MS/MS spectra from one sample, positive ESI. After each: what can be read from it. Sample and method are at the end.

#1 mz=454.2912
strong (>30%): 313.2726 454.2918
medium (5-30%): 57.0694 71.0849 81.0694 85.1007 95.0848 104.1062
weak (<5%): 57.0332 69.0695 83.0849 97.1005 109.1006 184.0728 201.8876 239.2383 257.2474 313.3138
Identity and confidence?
Fragments are those of a lysophosphatidylethanolamine. Mass fits LPE 16:0, C21H44NO7P, as [M+H]+. tR 13.2 min.

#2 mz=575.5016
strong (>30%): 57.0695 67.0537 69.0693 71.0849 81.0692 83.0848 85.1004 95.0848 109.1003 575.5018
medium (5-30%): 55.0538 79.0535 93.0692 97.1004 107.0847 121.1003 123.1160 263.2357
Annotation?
Ion C37H67O4+, likely [M+H-H2O]+ of C37H68O5; structure open. Confidence 0.95. tR 13.3 min.

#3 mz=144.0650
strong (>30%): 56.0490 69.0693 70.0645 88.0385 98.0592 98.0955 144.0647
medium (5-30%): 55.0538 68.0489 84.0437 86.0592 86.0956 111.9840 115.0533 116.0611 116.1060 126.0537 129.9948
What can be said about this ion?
Ion formula C6H10NO3+; adduct and structure open. Confidence 0.98. tR 13.4 min.

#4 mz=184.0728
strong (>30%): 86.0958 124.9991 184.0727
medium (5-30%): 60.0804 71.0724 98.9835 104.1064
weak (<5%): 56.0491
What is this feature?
Ion formula C5H15NO4P+; adduct and structure open. Possibly formed in the source. Confidence 1.00. tR 13.2 min.

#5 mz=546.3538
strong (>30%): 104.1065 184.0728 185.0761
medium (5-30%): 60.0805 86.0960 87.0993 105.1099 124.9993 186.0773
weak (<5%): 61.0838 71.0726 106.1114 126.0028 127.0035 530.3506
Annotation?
Level 3: LPC 20:3 | C28H52NO7P | [M+H]+. Double-bond position and branching are not determined. tR 13.2 min.

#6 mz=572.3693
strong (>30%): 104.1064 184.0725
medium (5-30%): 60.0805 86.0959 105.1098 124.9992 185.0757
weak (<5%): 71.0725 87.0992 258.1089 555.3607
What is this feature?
Lipid: LPC 22:4 (C30H54NO7P, [M+H]+). The chain is known only by its carbons and double bonds. tR 13.4 min.

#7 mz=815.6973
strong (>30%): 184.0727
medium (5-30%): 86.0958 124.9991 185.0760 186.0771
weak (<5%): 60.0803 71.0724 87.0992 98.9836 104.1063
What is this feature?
SM 42:1;O2, C47H95N2O6P, [M+H]+; sphingomyelin by its class-specific fragments. tR 13.2 min.

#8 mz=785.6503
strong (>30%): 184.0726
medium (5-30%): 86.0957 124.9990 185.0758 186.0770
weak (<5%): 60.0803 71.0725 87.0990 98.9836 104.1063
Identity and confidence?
Level 3: SM 40:2;O2 | C45H89N2O6P | [M+H]+. tR 13.4 min.

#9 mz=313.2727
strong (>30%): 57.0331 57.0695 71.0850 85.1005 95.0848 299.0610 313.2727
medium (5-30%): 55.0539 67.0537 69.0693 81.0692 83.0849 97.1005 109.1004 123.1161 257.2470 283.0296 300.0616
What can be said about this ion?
Ion formula C19H37O3+; adduct and structure open. Possibly formed in the source. Confidence 1.00. tR 13.2 min.

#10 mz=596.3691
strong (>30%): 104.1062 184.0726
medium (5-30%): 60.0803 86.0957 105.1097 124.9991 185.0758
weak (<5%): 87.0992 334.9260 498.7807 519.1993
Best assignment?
Lipid: LPC 24:6 (C32H54NO7P, [M+H]+). tR 13.3 min.

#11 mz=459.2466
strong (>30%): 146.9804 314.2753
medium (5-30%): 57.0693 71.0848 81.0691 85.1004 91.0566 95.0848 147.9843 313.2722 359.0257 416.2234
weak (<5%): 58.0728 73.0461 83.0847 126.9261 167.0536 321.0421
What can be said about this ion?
Ion formula C21H41NaO7P+; adduct and structure open. This ion alone may not settle the call. Confidence 0.97. tR 13.3 min.

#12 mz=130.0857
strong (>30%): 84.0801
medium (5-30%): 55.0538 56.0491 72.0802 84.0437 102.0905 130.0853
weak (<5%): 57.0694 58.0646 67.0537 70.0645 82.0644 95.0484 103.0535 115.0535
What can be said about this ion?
Ion formula C6H12NO2+; adduct and structure open. Confidence 1.00. tR 13.3 min.

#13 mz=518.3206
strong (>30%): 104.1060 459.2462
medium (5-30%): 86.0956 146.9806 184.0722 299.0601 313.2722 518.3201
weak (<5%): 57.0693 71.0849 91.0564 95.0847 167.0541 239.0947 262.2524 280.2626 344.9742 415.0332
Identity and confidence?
[M+Na]+ of LPC 16:0, C24H50NO7P; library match, given at the level the spectrum supports. tR 13.2 min.

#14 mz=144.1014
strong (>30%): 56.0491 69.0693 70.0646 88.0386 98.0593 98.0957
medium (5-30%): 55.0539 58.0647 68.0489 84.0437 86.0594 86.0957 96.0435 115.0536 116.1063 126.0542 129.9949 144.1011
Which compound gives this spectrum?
Ion formula C7H14NO2+; adduct and structure open. Confidence 0.99. tR 13.2 min.

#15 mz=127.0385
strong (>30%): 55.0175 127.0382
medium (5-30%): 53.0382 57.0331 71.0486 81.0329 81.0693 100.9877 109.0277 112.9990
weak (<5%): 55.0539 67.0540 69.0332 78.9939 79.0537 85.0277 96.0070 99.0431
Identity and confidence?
Ion formula C6H7O3+; adduct and structure open. Confidence 0.99. tR 13.3 min.

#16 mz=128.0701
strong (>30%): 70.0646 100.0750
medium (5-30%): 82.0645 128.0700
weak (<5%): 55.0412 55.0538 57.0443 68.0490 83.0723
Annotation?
Ion formula C6H10NO2+; adduct and structure open. Confidence 0.99. tR 13.3 min.
Ranked candidates for C6H9NO2 [M+H]+: 5,6,7,7a-tetrahydro-3H-pyrrolo[1,2-c][1,3]oxazol-1-one, O=C1OCN2CCCC12, p=0.21; other, p=0.79

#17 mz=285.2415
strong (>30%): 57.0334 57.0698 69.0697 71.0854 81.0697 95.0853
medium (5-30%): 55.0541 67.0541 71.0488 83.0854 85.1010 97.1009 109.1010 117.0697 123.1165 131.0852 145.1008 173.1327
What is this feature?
Ion formula C17H33O3+; adduct and structure open. Confidence 1.00. tR 13.2 min.

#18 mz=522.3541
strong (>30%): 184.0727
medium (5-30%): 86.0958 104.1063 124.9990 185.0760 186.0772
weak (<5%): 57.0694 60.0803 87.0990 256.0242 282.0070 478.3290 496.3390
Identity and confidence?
Level 3: LPC 18:1 | C26H52NO7P | [M+H]+. The chain is known only by its carbons and double bonds. tR 13.2 min.

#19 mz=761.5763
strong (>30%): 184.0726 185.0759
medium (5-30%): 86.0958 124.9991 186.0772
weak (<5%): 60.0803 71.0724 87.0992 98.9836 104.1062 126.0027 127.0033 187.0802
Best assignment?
Unknown. tR 13.3 min.

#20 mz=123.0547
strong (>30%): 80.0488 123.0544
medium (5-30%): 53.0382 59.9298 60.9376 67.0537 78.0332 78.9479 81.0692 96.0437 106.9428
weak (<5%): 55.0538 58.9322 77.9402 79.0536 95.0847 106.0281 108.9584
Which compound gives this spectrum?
C6H6N2O, seen as [M+H]+; assigned to Nicotinamide, NC(=O)c1cccnc1. Confidence 0.97. tR 13.3 min.
Ranked candidates for C6H6N2O [M+H]+: Nicotinamide, NC(=O)c1cccnc1, p=0.97; other, p=0.03

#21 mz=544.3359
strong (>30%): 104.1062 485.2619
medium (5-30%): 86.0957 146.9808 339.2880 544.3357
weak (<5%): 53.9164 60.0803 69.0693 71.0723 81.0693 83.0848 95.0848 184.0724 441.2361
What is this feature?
[M+Na]+ of LPC 18:1, C26H52NO7P; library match, given at the level the spectrum supports. Double-bond position and branching are not determined. tR 13.3 min.

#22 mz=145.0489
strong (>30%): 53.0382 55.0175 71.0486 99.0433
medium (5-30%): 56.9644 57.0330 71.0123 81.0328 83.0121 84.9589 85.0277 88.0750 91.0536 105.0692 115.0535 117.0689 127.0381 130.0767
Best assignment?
Ion formula C6H9O4+; adduct and structure open. Confidence 1.00. tR 13.3 min.

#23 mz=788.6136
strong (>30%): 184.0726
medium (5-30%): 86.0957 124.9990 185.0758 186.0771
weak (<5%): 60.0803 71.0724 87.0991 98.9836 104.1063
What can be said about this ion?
phosphatidylcholine; PC 36:1; C44H86NO8P; [M+H]+. Sum composition; the individual chains are not resolved. tR 13.4 min.

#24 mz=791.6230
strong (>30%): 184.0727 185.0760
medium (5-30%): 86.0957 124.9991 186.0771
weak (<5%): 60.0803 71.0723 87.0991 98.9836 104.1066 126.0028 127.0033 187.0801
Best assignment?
Unassigned. tR 13.2 min.

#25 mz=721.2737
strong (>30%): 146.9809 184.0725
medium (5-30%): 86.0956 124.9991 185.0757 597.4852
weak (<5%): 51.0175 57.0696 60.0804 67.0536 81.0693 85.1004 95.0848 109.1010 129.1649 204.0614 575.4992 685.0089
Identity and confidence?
Not annotated. tR 13.3 min.

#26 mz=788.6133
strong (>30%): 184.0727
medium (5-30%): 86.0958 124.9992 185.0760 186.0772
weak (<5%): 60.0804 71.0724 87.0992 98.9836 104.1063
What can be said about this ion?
Level 3: PC 36:1 | C44H86NO8P | [M+H]+. Only the total of carbons and double bonds is known. tR 13.2 min.

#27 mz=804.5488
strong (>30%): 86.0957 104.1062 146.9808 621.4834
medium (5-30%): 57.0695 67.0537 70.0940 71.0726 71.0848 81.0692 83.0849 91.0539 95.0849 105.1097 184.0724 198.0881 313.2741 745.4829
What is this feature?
Ion C44H80NNaO8P+, likely [M+Na]+ of C44H80NO8P; structure open. Confidence 0.92. tR 13.3 min.

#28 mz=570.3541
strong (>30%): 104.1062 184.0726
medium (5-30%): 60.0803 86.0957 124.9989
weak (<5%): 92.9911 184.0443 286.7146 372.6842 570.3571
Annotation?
Lipid: LPC 22:5 (C30H52NO7P, [M+H]+). tR 13.3 min.

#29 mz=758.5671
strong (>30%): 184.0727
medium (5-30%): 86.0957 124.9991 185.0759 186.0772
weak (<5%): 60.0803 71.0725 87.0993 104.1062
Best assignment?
phosphatidylcholine; PC 34:2; C42H80NO8P; [M+H]+. tR 13.2 min.

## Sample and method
Source: Homo sapiens
Acquired on: Orbitrap Fusion Lumos
Study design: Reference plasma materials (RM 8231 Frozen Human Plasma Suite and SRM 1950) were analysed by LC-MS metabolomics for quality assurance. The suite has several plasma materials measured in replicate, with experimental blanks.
Sample metadata: group: suite 1 material C; extract: cold ethanol protein precipitation; material: plasma (NIST RM 8231 suite); method: C18 HSS T3, positive mode
Title: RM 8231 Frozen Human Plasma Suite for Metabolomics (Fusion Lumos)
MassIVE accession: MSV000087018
